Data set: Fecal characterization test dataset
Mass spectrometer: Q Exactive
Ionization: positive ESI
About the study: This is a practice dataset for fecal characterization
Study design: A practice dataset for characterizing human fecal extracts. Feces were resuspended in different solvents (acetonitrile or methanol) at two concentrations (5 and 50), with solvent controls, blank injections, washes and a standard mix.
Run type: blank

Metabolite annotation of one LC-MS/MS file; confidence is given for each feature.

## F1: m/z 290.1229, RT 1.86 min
290.1232,100% "C12H20NO7+ (precursor)"; 111.0441,48% "C6H7O2+"; 85.0285,43% "C4H5O2+"; 69.0338,41% "C4H5O+"; 83.0494,39% "C5H7O+"; 272.1125,37% "C12H18NO6+"; 144.0655,36% "C6H10NO3+"; 129.0547,23% "C6H9O3+"; 128.0705,23% "C6H10NO2+"; 145.0494,20% "C6H9O4+"; 146.0810,18% "C6H12NO3+"; 127.0397,16% "C6H7O3+"; 126.0552,9% "C6H8NO2+"; 98.0601,9% "C5H8NO+"; 212.0914,7% "C10H14NO4+"; 58.0656,7% "C3H8N+"; 100.0753,6% "C5H10NO+"; 273.1158,6%; 99.0443,6% "C5H7O2+"; 203.1628,5%; 164.0220,5%
Interpretation: Composition C12H20NO7+; not identified further.

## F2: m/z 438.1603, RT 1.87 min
138.0550,100% "C7H8NO2+"; 168.0654,27% "C8H10NO3+"; 204.0867,14% "C8H14NO5+"; 126.0553,11% "C6H8NO2+"; 262.8300,7%; 345.8712,7%; 287.2663,7%; 373.6515,6%; 120.8392,6%; 205.9019,6%; 312.9765,5%; 59.0052,5%
Interpretation: Composition C17H28NO12+; not identified further. Class: Organooxygen compounds.

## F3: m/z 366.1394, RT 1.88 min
138.0550,100% "C7H8NO2+"; 168.0661,25% "C8H10NO3+"; 204.0867,18% "C8H14NO5+"; 126.0551,6% "C6H8NO2+"; 186.0762,5% "C8H12NO4+"
Interpretation: Level 2: Gal.beta.1-4GlcNAc | C14H25NO11 | [M+H-H2O]+ | CC(=O)NC1C(O)OC(CO)C(OC2OC(CO)C(O)C(O)C2O)C1O A positional isomer or stereoisomer could give the same spectrum.

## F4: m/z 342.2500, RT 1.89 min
99.0916,100% "C5H11N2+"; 324.2393,54% "C16H30N5O2+"; 72.0811,39% "C4H10N+"; 156.1381,34% "C9H18NO+"; 342.2501,26% "C16H32N5O3+ (precursor)"; 141.1134,14% "C6H13N4+"; 86.0965,13% "C5H12N+"; 184.1334,11% "C10H18NO2+"; 282.2189,10%; 100.0755,8% "C5H10NO+"; 111.0335,6%; 54.0237,6%
Interpretation: Ion C16H32N5O3+, likely [M+H]+ of C16H31N5O3; structure open.
Candidates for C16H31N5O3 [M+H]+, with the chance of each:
  CCCC(=O)NC(CC(C)C)C(=O)NC(C=O)CCCN=C(N)N (0.08)
  CC(C)CC(=O)NC(C(=O)NC(C=O)CCCNC(=N)N)C(C)C (in silico) (0.04)
  other (0.88)

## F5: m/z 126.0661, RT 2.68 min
126.0661,100% "C5H8N3O+ (precursor)"; 84.0444,33% "C4H6NO+"; 84.9457,2%; 59.0609,2% "C2H7N2+"; 102.9559,2%; 107.0603,2%; 97.0762,1%; 97.0645,1%
Interpretation: Ion C5H8N3O+, likely [M+H]+ of C5H7N3O; structure open.
Candidates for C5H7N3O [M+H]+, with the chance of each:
  2-amino-4-hydroxy-6-methylpyrimidine, Cc1cc(O)nc(N)n1 (0.39)
  other (0.61)

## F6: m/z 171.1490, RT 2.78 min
171.1493,100% "C9H19N2O+ (precursor)"; 89.0709,94% "C3H9N2O+"; 72.0446,59% "C3H6NO+"; 72.9373,55%; 147.9694,24%; 90.9476,20%; 83.0857,16% "C6H11+"; 129.9587,15%; 88.9321,7%; 106.9425,6%; 55.0547,5% "C4H7+"; 93.0570,3%
Interpretation: Ion C9H19N2O+, likely [M+H]+ of C9H18N2O; structure open.
Candidates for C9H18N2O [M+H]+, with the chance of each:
  3-Cyclohexyl-1,1-dimethylurea, CN(C)C(=O)NC1CCCCC1 (0.34)
  other (0.66)

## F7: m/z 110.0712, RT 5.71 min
110.0713,100% "C5H8N3+ (precursor)"; 69.0451,13% "C3H5N2+"; 93.0447,5% "C5H5N2+"; 70.0654,4% "C4H8N+"; 83.0606,2% "C4H7N2+"; 68.0498,1% "C4H6N+"; 60.9951,1%
Interpretation: Composition C5H8N3+; not identified further.

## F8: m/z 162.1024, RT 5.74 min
162.1023,100% "C9H12N3+ (precursor)"; 122.0712,5% "C6H8N3+"; 135.0912,4% "C8H11N2+"; 121.0758,4% "C7H9N2+"; 80.9481,4%; 122.0838,3% "C7H10N2+•"; 108.9528,2%
Interpretation: Composition C9H12N3+; not identified further.

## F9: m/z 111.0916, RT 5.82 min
111.0917,100% "C6H11N2+ (precursor)"; 70.0654,19% "C4H8N+"; 69.0451,3% "C3H5N2+"; 83.0605,2% "C4H7N2+"; 93.0448,1%; 87.0042,1%; 94.0651,1% "C6H8N+"; 59.0609,1%; 96.0683,1%
Interpretation: Composition C6H11N2+; not identified further.

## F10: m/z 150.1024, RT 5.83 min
150.1025,100% "C8H12N3+ (precursor)"; 109.0760,25% "C6H9N2+"; 110.0839,24%; 133.0760,10% "C8H9N2+"; 122.0965,6%; 123.0917,5% "C7H11N2+"; 110.0600,5%; 134.0712,4% "C7H8N3+"; 68.0498,2% "C4H6N+"; 108.9042,2%; 108.0807,2% "C7H10N+"; 87.0039,2%; 107.0604,2% "C6H7N2+"; 82.0653,2% "C5H8N+"; 83.0604,2% "C4H7N2+"; 69.0449,1% "C3H5N2+"; 107.0730,1%; 122.0714,1% "C6H8N3+"; 121.0883,1%; 95.0603,1%; 108.0553,1%; 93.0447,1%; 67.0293,1%; 92.0493,1%; 111.0791,1%
Interpretation: Composition C8H12N3+; not identified further.

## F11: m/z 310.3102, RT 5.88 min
310.3095,100% "C20H40NO+ (precursor)"; 268.2990,49% "C18H38N+"; 83.0858,32% "C6H11+"; 97.1010,31% "C7H13+"; 69.0702,30% "C5H9+"; 60.0449,27% "C2H6NO+"; 57.0704,20% "C4H9+"; 71.0858,19% "C5H11+"; 111.1166,17% "C8H15+"; 85.1014,16% "C6H13+"; 55.0546,13% "C4H7+"; 90.9767,5%; 106.9509,4%; 130.9810,4%; 67.0044,3%
Interpretation: Composition C20H40NO+; not identified further.
Candidates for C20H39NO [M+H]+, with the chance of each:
  N-[(Z)-octadec-9-enyl]acetamide, CCCCCCCCC=CCCCCCCCCNC(C)=O (0.30)
  other (0.70)

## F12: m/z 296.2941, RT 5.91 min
296.2941,100% "C19H38NO+ (precursor)"; 254.2845,54% "C17H36N+"; 69.0702,40% "C5H9+"; 83.0855,33% "C6H11+"; 231.8994,28%; 60.0448,26% "C2H6NO+"; 97.1009,25% "C7H13+"; 57.0703,23% "C4H9+"; 71.0858,19% "C5H11+"; 111.1169,15% "C8H15+"; 55.0547,13% "C4H7+"; 218.8687,12%; 117.9595,7%; 208.8833,6%; 85.1013,5% "C6H13+"; 125.1325,5% "C9H17+"; 80.9479,5%; 97.0956,3%; 54.9747,3%
Interpretation: Level 4: C19H37NO | [M+H]+.

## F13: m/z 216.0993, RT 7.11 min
157.0257,100% "C8H6NaO2+"; 151.9377,22%; 216.0997,14% "C11H15NNaO2+ (precursor)"; 141.9224,6%; 85.8699,6%; 111.0437,5% "C6H7O2+"; 50.0073,5%
Interpretation: Ion C11H15NNaO2+, likely [M+Na]+ of C11H15NO2; structure open.

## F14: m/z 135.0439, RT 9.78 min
107.0491,100% "C7H7O+"; 135.0439,82% "C8H7O2+ (precursor)"; 118.0651,34%; 91.0543,23% "C7H7+"; 79.0542,21% "C6H7+"; 128.1179,17%; 56.9654,16%
Interpretation: Composition C8H7O2+; not identified further.

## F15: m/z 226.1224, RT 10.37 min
91.0542,100% "C7H7+"; 90.9766,13%; 181.1008,11% "C14H13+"; 226.1232,10% "C15H16NO+ (precursor)"; 148.0753,4% "C9H10NO+"; 114.9561,3%; 135.9753,3%; 196.1501,3%; 72.0740,3%; 71.0489,2%
Interpretation: Composition C15H16NO+; not identified further.

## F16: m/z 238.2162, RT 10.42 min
238.2163,100% "C15H28NO+ (precursor)"; 140.1067,12% "C8H14NO+"; 155.9743,11%; 123.0804,5% "C8H11O+"; 114.0482,5%
Interpretation: Composition C15H28NO+; not identified further.

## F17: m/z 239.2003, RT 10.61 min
99.0440,100% "C5H7O2+"; 239.2006,59% "C15H27O2+ (precursor)"; 139.1118,26% "C9H15O+"; 85.0284,25% "C4H5O2+"; 101.0960,19% "C6H13O+"; 127.0753,18% "C7H11O2+"; 69.0701,17% "C5H9+"; 131.9740,16%; 73.0650,14% "C4H9O+"; 97.0646,13% "C6H9O+"; 174.9800,11%; 83.0858,11% "C6H11+"; 81.0700,11% "C6H9+"; 57.0703,6% "C4H9+"; 221.1905,6% "C15H25O+"; 167.1435,5% "C11H19O+"; 95.0855,5% "C7H11+"; 197.9952,5%; 97.1011,5% "C7H13+"; 55.0547,5% "C4H7+"; 173.0008,4%; 89.0596,4%; 113.0597,4% "C6H9O2+"; 109.1012,4%; 137.0963,4%; 71.0859,3%; 123.0804,3%; 85.1012,3%; 100.0472,3%; 83.0491,3%; 155.1073,3%; 67.0546,3%; 132.9686,3%; 51.9024,2%
Interpretation: Composition C15H27O2+; not identified further.

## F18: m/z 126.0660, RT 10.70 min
126.0661,100% "C5H8N3O+ (precursor)"; 84.0444,33% "C4H6NO+"; 85.0395,3% "C3H5N2O+"
Interpretation: Ion C5H8N3O+, likely [M+H]+ of C5H7N3O; structure open.
Candidates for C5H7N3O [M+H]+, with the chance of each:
  2-amino-4-hydroxy-6-methylpyrimidine, Cc1cc(O)nc(N)n1 (0.11)
  other (0.89)
